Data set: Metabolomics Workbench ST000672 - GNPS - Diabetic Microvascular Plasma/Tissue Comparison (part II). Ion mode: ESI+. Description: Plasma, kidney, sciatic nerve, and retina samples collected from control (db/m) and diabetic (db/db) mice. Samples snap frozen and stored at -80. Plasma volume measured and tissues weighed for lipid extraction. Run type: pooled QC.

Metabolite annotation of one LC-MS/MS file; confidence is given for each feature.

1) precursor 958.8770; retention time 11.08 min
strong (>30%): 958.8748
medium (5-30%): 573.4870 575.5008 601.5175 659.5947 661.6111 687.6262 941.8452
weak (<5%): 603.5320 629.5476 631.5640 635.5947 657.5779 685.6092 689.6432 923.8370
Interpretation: Ion formula C61H116NO6+; adduct and structure open. Likely class: Glycerolipids.
Assigned peaks: 958.8748: precursor; 687.6262: C45H83O4+; 685.6092: C45H81O4+; 661.6111: C43H81O4+; 659.5947: C43H79O4+; 657.5779: C43H77O4+; 635.5947: C41H79O4+; 631.5640: C41H75O4+; 629.5476: C41H73O4+; 603.5320: C39H71O4+; 601.5175: C39H69O4+; 575.5008: C37H67O4+; 573.4870: C37H65O4+

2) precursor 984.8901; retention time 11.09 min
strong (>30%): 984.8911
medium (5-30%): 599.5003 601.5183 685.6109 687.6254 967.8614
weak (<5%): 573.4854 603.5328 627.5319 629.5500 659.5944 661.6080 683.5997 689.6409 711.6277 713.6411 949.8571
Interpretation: Ion formula C63H118NO6+; adduct and structure open. Likely class: Glycerolipids.
Assigned peaks: 984.8911: precursor; 711.6277: C47H83O4+; 687.6254: C45H83O4+; 685.6109: C45H81O4+; 683.5997: C45H79O4+; 627.5319: C41H71O4+; 601.5183: C39H69O4+; 599.5003: C39H67O4+

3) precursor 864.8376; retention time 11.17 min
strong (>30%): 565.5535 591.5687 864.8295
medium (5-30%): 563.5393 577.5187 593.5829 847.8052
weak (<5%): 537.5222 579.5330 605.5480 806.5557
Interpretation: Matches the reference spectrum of TG O-52:1: C55H106O5, ion [M+NH4]+. Sum composition; the individual chains are not resolved. Belongs to ether triacylglycerol.
Assigned peaks: 864.8295: precursor; 591.5687: C39H75O3+; 565.5535: C37H73O3+; 537.5222: C35H69O3+

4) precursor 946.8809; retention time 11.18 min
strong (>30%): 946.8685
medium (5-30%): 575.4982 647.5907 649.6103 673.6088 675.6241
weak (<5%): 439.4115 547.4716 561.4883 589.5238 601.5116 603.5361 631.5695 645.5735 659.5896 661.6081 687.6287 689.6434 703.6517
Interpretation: Level 3: TG 57:2 | C60H112O6 | [M+NH4]+. Sum composition; the individual chains are not resolved.
Assigned peaks: 689.6434: C45H85O4+; 687.6287: C45H83O4+; 649.6103: C42H81O4+; 603.5361: C39H71O4+; 561.4883: C36H65O4+; 547.4716: C35H63O4+

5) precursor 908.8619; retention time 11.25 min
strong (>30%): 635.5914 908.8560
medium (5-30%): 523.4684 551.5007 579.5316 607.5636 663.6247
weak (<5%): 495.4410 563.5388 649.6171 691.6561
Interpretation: [M+NH4]+ of TG 54:0, C57H110O6 (rule-based lipid annotation). Only the total of carbons and double bonds is known.
Assigned peaks: 908.8560: precursor; 663.6247: C43H83O4+; 607.5636: C39H75O4+; 579.5316: C37H71O4+; 563.5388: C37H71O3+; 551.5007: C35H67O4+; 495.4410: C31H59O4+

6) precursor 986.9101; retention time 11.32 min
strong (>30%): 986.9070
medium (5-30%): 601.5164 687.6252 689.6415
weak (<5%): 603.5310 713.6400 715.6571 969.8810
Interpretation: [M+NH4]+ of TG 60:3, C63H116O6 (rule-based lipid annotation).
Assigned peaks: 986.9070: precursor; 969.8810: C63H117O6+; 715.6571: C47H87O4+; 689.6415: C45H85O4+; 687.6252: C45H83O4+; 601.5164: C39H69O4+

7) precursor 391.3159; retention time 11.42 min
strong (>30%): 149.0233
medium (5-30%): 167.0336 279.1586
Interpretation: Unknown.

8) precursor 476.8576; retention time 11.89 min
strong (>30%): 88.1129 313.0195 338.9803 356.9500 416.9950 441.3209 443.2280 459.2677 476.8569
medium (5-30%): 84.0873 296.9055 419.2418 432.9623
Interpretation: Not annotated.

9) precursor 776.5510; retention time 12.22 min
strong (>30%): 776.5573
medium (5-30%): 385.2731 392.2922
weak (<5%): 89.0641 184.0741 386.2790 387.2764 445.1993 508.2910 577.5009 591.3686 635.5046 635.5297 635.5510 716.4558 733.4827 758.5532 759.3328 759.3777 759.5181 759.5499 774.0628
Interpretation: Ion formula C45H79NO7P+; adduct and structure open. Likely class: Glycerophospholipids.
Assigned peaks: 776.5573: precursor; 758.5532: C45H77NO6P+; 635.5510: C40H76O3P+; 591.3686: C33H54NO6P+•; 392.2922: C20H43NO4P+; 184.0741: C5H15NO4P+

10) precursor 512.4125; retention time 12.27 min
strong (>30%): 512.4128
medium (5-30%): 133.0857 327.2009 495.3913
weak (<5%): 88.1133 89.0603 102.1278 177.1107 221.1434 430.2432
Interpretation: Likely formula C26H54O8 ([M+NH4]+, ion C26H58NO8+). Likely class: Organooxygen compounds.
Assigned peaks: 512.4128: precursor; 495.3913: C26H55O8+; 327.2009: C14H31O8+; 133.0857: C6H13O3+; 89.0603: C4H9O2+
Chance of each structure for C26H54O8 [M+NH4]+: 14% Dodecylheptaglycol, CCCCCCCCCCCCOCCOCCOCCOCCOCCOCCOCCO; 7% CCCCCCCCCCC(C)OCCOCCOCCOCCOCCOCCOCCO (in silico); 6% CCCCCCCC(CCCC)OCCOCCOCCOCCOCCOCCOCCO; 73% not listed

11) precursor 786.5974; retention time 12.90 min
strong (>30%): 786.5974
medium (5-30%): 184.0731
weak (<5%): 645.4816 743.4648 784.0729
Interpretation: Ion formula C44H85NO8P+; adduct and structure open. Likely class: Glycerophospholipids.
Assigned peaks: 786.5974: precursor; 645.4816: C36H70O7P+; 184.0731: C5H15NO4P+

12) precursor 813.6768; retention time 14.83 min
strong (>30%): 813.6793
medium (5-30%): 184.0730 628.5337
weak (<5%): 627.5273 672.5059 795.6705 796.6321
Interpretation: Likely formula C47H93N2O6P ([M+H]+, ion C47H94N2O6P+). Likely class: Sphingolipids.
Assigned peaks: 813.6793: precursor; 795.6705: C47H92N2O5P+; 184.0730: C5H15NO4P+
